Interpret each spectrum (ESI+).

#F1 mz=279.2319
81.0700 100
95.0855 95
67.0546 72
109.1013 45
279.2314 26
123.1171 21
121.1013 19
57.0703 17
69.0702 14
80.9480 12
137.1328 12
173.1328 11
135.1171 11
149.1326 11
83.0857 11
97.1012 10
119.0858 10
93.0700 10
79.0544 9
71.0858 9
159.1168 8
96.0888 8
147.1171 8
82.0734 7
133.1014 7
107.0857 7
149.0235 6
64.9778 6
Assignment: Ion formula C18H31O2+; adduct and structure open. Estimated probability 1.00. Eluted at 5.2 min.
Fragment ions: 279.2314: precursor; 149.1326: C11H17+; 147.1171: C11H15+; 137.1328: C10H17+; 135.1171: C10H15+; 133.1014: C10H13+; 123.1171: C9H15+; 121.1013: C9H13+; 119.0858: C9H11+; 109.1013: C8H13+; 107.0857: C8H11+; 97.1012: C7H13+; 95.0855: C7H11+; 93.0700: C7H9+; 83.0857: C6H11+; 81.0700: C6H9+; 79.0544: C6H7+; 71.0858: C5H11+; 69.0702: C5H9+; 67.0546: C5H7+; 57.0703: C4H9+

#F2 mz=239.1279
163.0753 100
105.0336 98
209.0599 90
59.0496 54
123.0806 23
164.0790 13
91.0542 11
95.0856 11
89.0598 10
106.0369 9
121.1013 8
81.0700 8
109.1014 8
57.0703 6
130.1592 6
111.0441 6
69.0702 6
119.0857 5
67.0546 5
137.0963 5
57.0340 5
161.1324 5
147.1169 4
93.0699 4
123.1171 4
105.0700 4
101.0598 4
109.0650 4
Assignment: C13H19O4+; most likely C13H18O4 as [M+H]+. No structure assigned. Estimated probability 0.91. Eluted at 4.5 min.
Fragment ions: 163.0753: C10H11O2+; 161.1324: C12H17+; 147.1169: C11H15+; 137.0963: C9H13O+; 123.1171: C9H15+; 123.0806: C8H11O+; 121.1013: C9H13+; 119.0857: C9H11+; 111.0441: C6H7O2+; 109.1014: C8H13+; 109.0650: C7H9O+; 105.0700: C8H9+; 105.0336: C7H5O+; 101.0598: C5H9O2+; 95.0856: C7H11+; 93.0699: C7H9+; 91.0542: C7H7+; 89.0598: C4H9O2+; 81.0700: C6H9+; 69.0702: C5H9+; 67.0546: C5H7+; 59.0496: C3H7O+; 57.0703: C4H9+; 57.0340: C3H5O+

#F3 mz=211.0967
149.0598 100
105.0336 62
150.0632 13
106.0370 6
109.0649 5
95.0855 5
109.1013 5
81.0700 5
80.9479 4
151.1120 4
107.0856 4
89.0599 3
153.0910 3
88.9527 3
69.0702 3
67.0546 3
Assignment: C11H15O4+; most likely C11H14O4 as [M+H]+. No structure assigned. Class: Benzene and substituted derivatives. Estimated probability 0.95. Eluted at 5.2 min.
Fragment ions: 149.0598: C9H9O2+; 109.1013: C8H13+; 109.0649: C7H9O+; 105.0336: C7H5O+; 95.0855: C7H11+; 81.0700: C6H9+
Chance of each structure for C11H14O4 [M+H]+: 0.52 2-(2-Hydroxyethoxy)ethyl benzoate, O=C(OCCOCCO)c1ccccc1; 0.48 not listed

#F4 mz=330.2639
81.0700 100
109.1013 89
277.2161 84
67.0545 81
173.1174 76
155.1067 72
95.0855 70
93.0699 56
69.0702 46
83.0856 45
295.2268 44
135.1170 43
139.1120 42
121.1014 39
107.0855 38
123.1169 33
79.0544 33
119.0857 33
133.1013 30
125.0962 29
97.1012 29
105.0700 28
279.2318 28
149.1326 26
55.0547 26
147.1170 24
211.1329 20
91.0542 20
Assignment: C18H36NO4+; most likely C18H32O4 as [M+NH4]+. No structure assigned. Estimated probability 0.99. Eluted at 4.8 min.
Fragment ions: 295.2268: C18H31O3+; 277.2161: C18H29O2+; 173.1174: C9H17O3+; 155.1067: C9H15O2+; 149.1326: C11H17+; 147.1170: C11H15+; 139.1120: C9H15O+; 135.1170: C10H15+; 133.1013: C10H13+; 125.0962: C8H13O+; 123.1169: C9H15+; 121.1014: C9H13+; 119.0857: C9H11+; 109.1013: C8H13+; 107.0855: C8H11+; 105.0700: C8H9+; 97.1012: C7H13+; 95.0855: C7H11+; 93.0699: C7H9+; 91.0542: C7H7+; 83.0856: C6H11+; 81.0700: C6H9+; 79.0544: C6H7+; 69.0702: C5H9+; 67.0545: C5H7+; 55.0547: C4H7+

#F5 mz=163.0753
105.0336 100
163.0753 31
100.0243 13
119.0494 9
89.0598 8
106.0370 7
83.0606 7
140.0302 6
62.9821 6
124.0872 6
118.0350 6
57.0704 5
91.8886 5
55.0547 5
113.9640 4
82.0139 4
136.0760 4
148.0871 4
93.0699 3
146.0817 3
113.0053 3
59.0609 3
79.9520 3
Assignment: Ion formula C10H11O2+; adduct and structure open. Estimated probability 0.94. Eluted at 5.4 min.
Fragment ions: 163.0753: precursor; 119.0494: C8H7O+; 105.0336: C7H5O+; 55.0547: C4H7+
Chance of each structure: 0.05 3-hydroxypropyl benzoate, O=C(OCCCO)c1ccccc1 as [M+H-H2O]+; 0.05 Benzoylacetone, CC(=O)CC(=O)c1ccccc1 as [M+H]+; 0.04 Allyl benzoate, C=CCOC(=O)c1ccccc1 as [M+H]+; 0.86 not listed

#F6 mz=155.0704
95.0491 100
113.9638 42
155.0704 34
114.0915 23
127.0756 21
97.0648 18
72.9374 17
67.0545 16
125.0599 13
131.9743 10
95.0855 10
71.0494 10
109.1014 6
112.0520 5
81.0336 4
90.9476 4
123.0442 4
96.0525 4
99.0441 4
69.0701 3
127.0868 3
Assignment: Ion formula C8H11O3+; adduct and structure open. Estimated probability 1.00. Eluted at 4.7 min.
Fragment ions: 155.0704: precursor; 127.0756: C7H11O2+; 125.0599: C7H9O2+; 123.0442: C7H7O2+; 97.0648: C6H9O+; 95.0491: C6H7O+; 81.0336: C5H5O+; 71.0494: C4H7O+; 67.0545: C5H7+

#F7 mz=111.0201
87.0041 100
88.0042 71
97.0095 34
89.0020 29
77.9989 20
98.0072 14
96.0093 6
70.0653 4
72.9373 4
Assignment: No confident match or formula. Eluted at 5.9 min.

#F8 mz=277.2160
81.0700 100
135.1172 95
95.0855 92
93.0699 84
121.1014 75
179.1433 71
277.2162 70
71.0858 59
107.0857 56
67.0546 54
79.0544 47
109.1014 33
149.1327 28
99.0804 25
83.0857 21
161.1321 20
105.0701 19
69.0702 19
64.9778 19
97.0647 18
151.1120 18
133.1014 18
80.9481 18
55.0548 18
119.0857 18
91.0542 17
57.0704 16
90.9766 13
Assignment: Ion formula C18H29O2+; adduct and structure open. Estimated probability 1.00. Eluted at 5.5 min.
Fragment ions: 277.2162: precursor; 179.1433: C12H19O+; 161.1321: C12H17+; 151.1120: C10H15O+; 149.1327: C11H17+; 135.1172: C10H15+; 133.1014: C10H13+; 121.1014: C9H13+; 119.0857: C9H11+; 109.1014: C8H13+; 107.0857: C8H11+; 105.0701: C8H9+; 99.0804: C6H11O+; 97.0647: C6H9O+; 95.0855: C7H11+; 93.0699: C7H9+; 91.0542: C7H7+; 83.0857: C6H11+; 81.0700: C6H9+; 79.0544: C6H7+; 71.0858: C5H11+; 69.0702: C5H9+; 67.0546: C5H7+; 57.0704: C4H9+; 55.0548: C4H7+

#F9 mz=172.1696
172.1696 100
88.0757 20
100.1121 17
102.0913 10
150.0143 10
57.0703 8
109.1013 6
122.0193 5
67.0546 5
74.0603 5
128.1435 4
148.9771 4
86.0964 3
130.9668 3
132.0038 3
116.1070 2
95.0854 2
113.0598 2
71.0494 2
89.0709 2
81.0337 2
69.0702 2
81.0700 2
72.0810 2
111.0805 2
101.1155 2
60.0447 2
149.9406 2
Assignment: C10H22NO+; most likely C10H21NO as [M+H]+. No structure assigned. Estimated probability 0.94. Eluted at 4.5 min.
Fragment ions: 172.1696: precursor; 128.1435: C8H18N+; 116.1070: C6H14NO+; 109.1013: C8H13+; 102.0913: C5H12NO+; 100.1121: C6H14N+; 95.0854: C7H11+; 88.0757: C4H10NO+; 86.0964: C5H12N+; 81.0700: C6H9+; 74.0603: C3H8NO+; 72.0810: C4H10N+; 71.0494: C4H7O+; 69.0702: C5H9+; 67.0546: C5H7+; 60.0447: C2H6NO+; 57.0703: C4H9+
Chance of each structure for C10H21NO [M+H]+: 0.08 N,N-Dimethyloctanamide, CCCCCCCC(=O)N(C)C; 0.05 N-pentylpentanamide, CCCCCNC(=O)CCCC; 0.05 Decanamide, CCCCCCCCCC(N)=O; 0.82 not listed

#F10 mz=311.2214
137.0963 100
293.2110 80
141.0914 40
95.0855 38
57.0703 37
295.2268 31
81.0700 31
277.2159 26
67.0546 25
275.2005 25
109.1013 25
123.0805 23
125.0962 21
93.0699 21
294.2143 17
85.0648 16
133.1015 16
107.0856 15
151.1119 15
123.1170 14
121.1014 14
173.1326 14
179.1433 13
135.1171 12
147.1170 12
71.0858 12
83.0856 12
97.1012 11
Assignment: Ion formula C18H31O4+; adduct and structure open. Estimated probability 1.00. Eluted at 4.9 min.
Fragment ions: 293.2110: C18H29O3+; 275.2005: C18H27O2+; 179.1433: C12H19O+; 151.1119: C10H15O+; 147.1170: C11H15+; 141.0914: C8H13O2+; 137.0963: C9H13O+; 135.1171: C10H15+; 133.1015: C10H13+; 125.0962: C8H13O+; 123.1170: C9H15+; 123.0805: C8H11O+; 121.1014: C9H13+; 109.1013: C8H13+; 107.0856: C8H11+; 97.1012: C7H13+; 95.0855: C7H11+; 93.0699: C7H9+; 85.0648: C5H9O+; 83.0856: C6H11+; 81.0700: C6H9+; 71.0858: C5H11+; 67.0546: C5H7+; 57.0703: C4H9+

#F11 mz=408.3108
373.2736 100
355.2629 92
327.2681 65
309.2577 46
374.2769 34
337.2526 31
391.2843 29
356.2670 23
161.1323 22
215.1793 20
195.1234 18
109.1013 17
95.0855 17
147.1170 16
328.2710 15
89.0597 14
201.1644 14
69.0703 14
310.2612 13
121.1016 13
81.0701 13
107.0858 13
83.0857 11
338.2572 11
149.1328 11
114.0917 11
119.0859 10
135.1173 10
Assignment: Ion formula C24H42NO4+; adduct and structure open. Class: Steroids and steroid derivatives. Estimated probability 1.00. Eluted at 4.5 min.
Fragment ions: 391.2843: C24H39O4+; 373.2736: C24H37O3+; 355.2629: C24H35O2+; 337.2526: C24H33O+; 327.2681: C23H35O+; 309.2577: C23H33+; 215.1793: C16H23+; 201.1644: C15H21+; 161.1323: C12H17+; 149.1328: C11H17+; 147.1170: C11H15+; 135.1173: C10H15+; 121.1016: C9H13+; 119.0859: C9H11+; 109.1013: C8H13+; 107.0858: C8H11+; 95.0855: C7H11+; 83.0857: C6H11+; 81.0701: C6H9+; 69.0703: C5H9+

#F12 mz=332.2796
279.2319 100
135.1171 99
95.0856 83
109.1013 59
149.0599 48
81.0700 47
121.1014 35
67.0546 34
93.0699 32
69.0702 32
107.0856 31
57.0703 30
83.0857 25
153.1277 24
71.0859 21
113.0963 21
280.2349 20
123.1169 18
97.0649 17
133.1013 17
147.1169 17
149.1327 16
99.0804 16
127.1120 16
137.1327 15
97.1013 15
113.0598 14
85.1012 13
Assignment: C18H38NO4+; most likely C18H34O4 as [M+NH4]+. No structure assigned. Estimated probability 0.97. Eluted at 4.8 min.
Fragment ions: 279.2319: C18H31O2+; 153.1277: C10H17O+; 149.1327: C11H17+; 147.1169: C11H15+; 137.1327: C10H17+; 135.1171: C10H15+; 133.1013: C10H13+; 127.1120: C8H15O+; 123.1169: C9H15+; 121.1014: C9H13+; 113.0963: C7H13O+; 113.0598: C6H9O2+; 109.1013: C8H13+; 107.0856: C8H11+; 99.0804: C6H11O+; 97.1013: C7H13+; 97.0649: C6H9O+; 95.0856: C7H11+; 93.0699: C7H9+; 85.1012: C6H13+; 83.0857: C6H11+; 81.0700: C6H9+; 71.0859: C5H11+; 69.0702: C5H9+; 67.0546: C5H7+; 57.0703: C4H9+

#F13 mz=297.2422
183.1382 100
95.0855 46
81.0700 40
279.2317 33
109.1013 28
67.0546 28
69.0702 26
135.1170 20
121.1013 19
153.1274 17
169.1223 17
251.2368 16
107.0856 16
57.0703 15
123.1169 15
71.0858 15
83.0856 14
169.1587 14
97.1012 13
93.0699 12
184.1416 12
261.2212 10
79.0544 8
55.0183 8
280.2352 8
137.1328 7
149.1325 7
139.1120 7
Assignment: Ion formula C18H33O3+; adduct and structure open. Estimated probability 1.00. Eluted at 5.9 min.
Fragment ions: 279.2317: C18H31O2+; 261.2212: C18H29O+; 251.2368: C17H31O+; 183.1382: C11H19O2+; 169.1587: C11H21O+; 169.1223: C10H17O2+; 153.1274: C10H17O+; 149.1325: C11H17+; 139.1120: C9H15O+; 137.1328: C10H17+; 135.1170: C10H15+; 123.1169: C9H15+; 121.1013: C9H13+; 109.1013: C8H13+; 107.0856: C8H11+; 97.1012: C7H13+; 95.0855: C7H11+; 93.0699: C7H9+; 83.0856: C6H11+; 81.0700: C6H9+; 79.0544: C6H7+; 71.0858: C5H11+; 69.0702: C5H9+; 67.0546: C5H7+; 57.0703: C4H9+; 55.0183: C3H3O+

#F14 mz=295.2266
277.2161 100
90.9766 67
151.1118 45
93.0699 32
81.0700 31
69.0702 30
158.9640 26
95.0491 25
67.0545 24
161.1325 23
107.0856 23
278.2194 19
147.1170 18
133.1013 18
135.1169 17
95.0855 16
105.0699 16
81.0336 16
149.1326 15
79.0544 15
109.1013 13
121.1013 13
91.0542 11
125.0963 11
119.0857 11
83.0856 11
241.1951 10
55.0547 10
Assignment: Ion formula C18H31O3+; adduct and structure open. Estimated probability 1.00. Eluted at 5.7 min.
Fragment ions: 277.2161: C18H29O2+; 241.1951: C18H25+; 161.1325: C12H17+; 151.1118: C10H15O+; 149.1326: C11H17+; 147.1170: C11H15+; 135.1169: C10H15+; 133.1013: C10H13+; 125.0963: C8H13O+; 121.1013: C9H13+; 119.0857: C9H11+; 109.1013: C8H13+; 107.0856: C8H11+; 105.0699: C8H9+; 95.0855: C7H11+; 95.0491: C6H7O+; 93.0699: C7H9+; 91.0542: C7H7+; 83.0856: C6H11+; 81.0700: C6H9+; 81.0336: C5H5O+; 79.0544: C6H7+; 69.0702: C5H9+; 67.0545: C5H7+; 55.0547: C4H7+

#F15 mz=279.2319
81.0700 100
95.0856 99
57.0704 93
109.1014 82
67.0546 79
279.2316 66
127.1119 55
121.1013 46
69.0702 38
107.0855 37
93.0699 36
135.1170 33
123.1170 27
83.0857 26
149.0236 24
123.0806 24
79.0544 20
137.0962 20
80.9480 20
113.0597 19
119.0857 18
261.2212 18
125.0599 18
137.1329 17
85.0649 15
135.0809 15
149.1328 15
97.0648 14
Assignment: Ion formula C18H31O2+; adduct and structure open. Estimated probability 1.00. Eluted at 4.6 min.
Fragment ions: 279.2316: precursor; 261.2212: C18H29O+; 149.1328: C11H17+; 137.1329: C10H17+; 137.0962: C9H13O+; 135.1170: C10H15+; 135.0809: C9H11O+; 127.1119: C8H15O+; 125.0599: C7H9O2+; 123.1170: C9H15+; 123.0806: C8H11O+; 121.1013: C9H13+; 119.0857: C9H11+; 113.0597: C6H9O2+; 109.1014: C8H13+; 107.0855: C8H11+; 97.0648: C6H9O+; 95.0856: C7H11+; 93.0699: C7H9+; 85.0649: C5H9O+; 83.0857: C6H11+; 81.0700: C6H9+; 79.0544: C6H7+; 69.0702: C5H9+; 67.0546: C5H7+; 57.0704: C4H9+

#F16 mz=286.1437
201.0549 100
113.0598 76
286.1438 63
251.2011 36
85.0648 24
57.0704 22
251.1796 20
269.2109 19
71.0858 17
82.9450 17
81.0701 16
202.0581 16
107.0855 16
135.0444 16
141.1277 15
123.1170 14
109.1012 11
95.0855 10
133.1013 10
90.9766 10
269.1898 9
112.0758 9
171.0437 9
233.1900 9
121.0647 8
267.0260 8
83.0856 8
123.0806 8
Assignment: Ion formula C17H20NO3+; adduct and structure open. Estimated probability 0.97. Eluted at 5.4 min.
Fragment ions: 286.1438: precursor; 201.0549: C12H9O3+; 171.0437: C11H7O2+; 135.0444: C8H7O2+; 133.1013: C10H13+; 123.1170: C9H15+; 123.0806: C8H11O+; 121.0647: C8H9O+; 113.0598: C6H9O2+; 112.0758: C6H10NO+; 109.1012: C8H13+; 107.0855: C8H11+; 95.0855: C7H11+; 85.0648: C5H9O+; 83.0856: C6H11+; 81.0701: C6H9+; 71.0858: C5H11+; 57.0704: C4H9+

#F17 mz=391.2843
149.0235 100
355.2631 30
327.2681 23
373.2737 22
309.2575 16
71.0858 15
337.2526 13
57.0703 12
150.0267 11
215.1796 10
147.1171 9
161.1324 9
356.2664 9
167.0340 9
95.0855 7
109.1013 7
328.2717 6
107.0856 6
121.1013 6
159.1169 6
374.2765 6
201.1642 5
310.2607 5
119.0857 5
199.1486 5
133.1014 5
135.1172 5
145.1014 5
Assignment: Ion formula C24H39O4+; adduct and structure open. Estimated probability 1.00. Eluted at 4.6 min.
Fragment ions: 373.2737: C24H37O3+; 355.2631: C24H35O2+; 337.2526: C24H33O+; 327.2681: C23H35O+; 309.2575: C23H33+; 215.1796: C16H23+; 201.1642: C15H21+; 199.1486: C15H19+; 167.0340: C8H7O4+; 161.1324: C12H17+; 159.1169: C12H15+; 149.0235: C8H5O3+; 147.1171: C11H15+; 145.1014: C11H13+; 135.1172: C10H15+; 133.1014: C10H13+; 121.1013: C9H13+; 119.0857: C9H11+; 109.1013: C8H13+; 107.0856: C8H11+; 95.0855: C7H11+; 71.0858: C5H11+; 57.0703: C4H9+

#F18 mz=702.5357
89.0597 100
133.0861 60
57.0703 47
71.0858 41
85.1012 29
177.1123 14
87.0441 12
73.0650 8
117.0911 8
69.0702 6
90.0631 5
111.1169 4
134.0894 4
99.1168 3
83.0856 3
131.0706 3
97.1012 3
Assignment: C35H76NO12+; most likely C35H72O12 as [M+NH4]+. No structure assigned. Class: Organooxygen compounds. Estimated probability 0.96. Eluted at 5.9 min.
Fragment ions: 177.1123: C8H17O4+; 133.0861: C6H13O3+; 117.0911: C6H13O2+; 111.1169: C8H15+; 89.0597: C4H9O2+; 87.0441: C4H7O2+; 85.1012: C6H13+; 73.0650: C4H9O+; 71.0858: C5H11+; 69.0702: C5H9+; 57.0703: C4H9+
Chance of each structure for C35H72O12 [M+NH4]+: 0.30 CCCCCCCCCCCCCOCCOCCOCCOCCOCCOCCOCCOCCOCCOCCOCCO; 0.08 CC(C)CCCCCCCCCCOCCOCCOCCOCCOCCOCCOCCOCCOCCOCCOCCO; 0.62 not listed

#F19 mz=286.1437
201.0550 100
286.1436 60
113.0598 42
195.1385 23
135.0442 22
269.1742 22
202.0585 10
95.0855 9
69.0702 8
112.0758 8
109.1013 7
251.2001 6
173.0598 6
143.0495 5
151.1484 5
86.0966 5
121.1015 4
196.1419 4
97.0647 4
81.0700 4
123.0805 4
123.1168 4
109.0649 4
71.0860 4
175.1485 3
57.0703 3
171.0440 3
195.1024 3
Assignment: Ion formula C17H20NO3+; adduct and structure open. Estimated probability 1.00. Eluted at 5.0 min.
Fragment ions: 286.1436: precursor; 201.0550: C12H9O3+; 173.0598: C11H9O2+; 143.0495: C10H7O+; 135.0442: C8H7O2+; 123.1168: C9H15+; 123.0805: C8H11O+; 121.1015: C9H13+; 113.0598: C6H9O2+; 112.0758: C6H10NO+; 109.1013: C8H13+; 97.0647: C6H9O+; 95.0855: C7H11+; 86.0966: C5H12N+; 81.0700: C6H9+; 69.0702: C5H9+

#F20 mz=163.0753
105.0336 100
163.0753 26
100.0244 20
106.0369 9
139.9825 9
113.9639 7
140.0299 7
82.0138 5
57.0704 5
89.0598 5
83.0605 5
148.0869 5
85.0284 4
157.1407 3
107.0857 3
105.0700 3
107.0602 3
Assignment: Ion formula C10H11O2+; adduct and structure open. May be an in-source fragment. Estimated probability 0.94. Eluted at 4.9 min.
Fragment ions: 163.0753: precursor; 105.0336: C7H5O+

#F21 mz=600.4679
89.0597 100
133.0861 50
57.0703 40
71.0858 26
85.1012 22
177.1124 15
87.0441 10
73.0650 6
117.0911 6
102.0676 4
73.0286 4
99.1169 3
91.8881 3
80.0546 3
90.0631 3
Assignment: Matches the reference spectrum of Polidocanol. Formula C30H62O10, ion [M+NH4]+, structure O(CCO)CCOCCOCCOCCOCCOCCOCCOCCOCCCCCCCCCCCC. Branching and double-bond position are not determined by this spectrum. Eluted at 5.8 min.
Fragment ions: 177.1124: C8H17O4+; 133.0861: C6H13O3+; 117.0911: C6H13O2+; 99.1169: C7H15+; 89.0597: C4H9O2+; 87.0441: C4H7O2+; 85.1012: C6H13+; 73.0650: C4H9O+; 71.0858: C5H11+; 57.0703: C4H9+

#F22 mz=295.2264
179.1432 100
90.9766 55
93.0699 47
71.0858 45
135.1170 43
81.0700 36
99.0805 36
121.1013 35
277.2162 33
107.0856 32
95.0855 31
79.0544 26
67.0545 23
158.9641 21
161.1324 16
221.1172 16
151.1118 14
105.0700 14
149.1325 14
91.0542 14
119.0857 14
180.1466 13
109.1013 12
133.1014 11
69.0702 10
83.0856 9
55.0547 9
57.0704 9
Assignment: C18H31O3+; most likely C18H30O3 as [M+H]+. No structure assigned. Estimated probability 0.81. Eluted at 5.5 min.
Fragment ions: 277.2162: C18H29O2+; 179.1432: C12H19O+; 161.1324: C12H17+; 151.1118: C10H15O+; 149.1325: C11H17+; 135.1170: C10H15+; 133.1014: C10H13+; 121.1013: C9H13+; 119.0857: C9H11+; 109.1013: C8H13+; 107.0856: C8H11+; 105.0700: C8H9+; 99.0805: C6H11O+; 95.0855: C7H11+; 93.0699: C7H9+; 91.0542: C7H7+; 83.0856: C6H11+; 81.0700: C6H9+; 79.0544: C6H7+; 71.0858: C5H11+; 69.0702: C5H9+; 67.0545: C5H7+; 57.0704: C4H9+; 55.0547: C4H7+

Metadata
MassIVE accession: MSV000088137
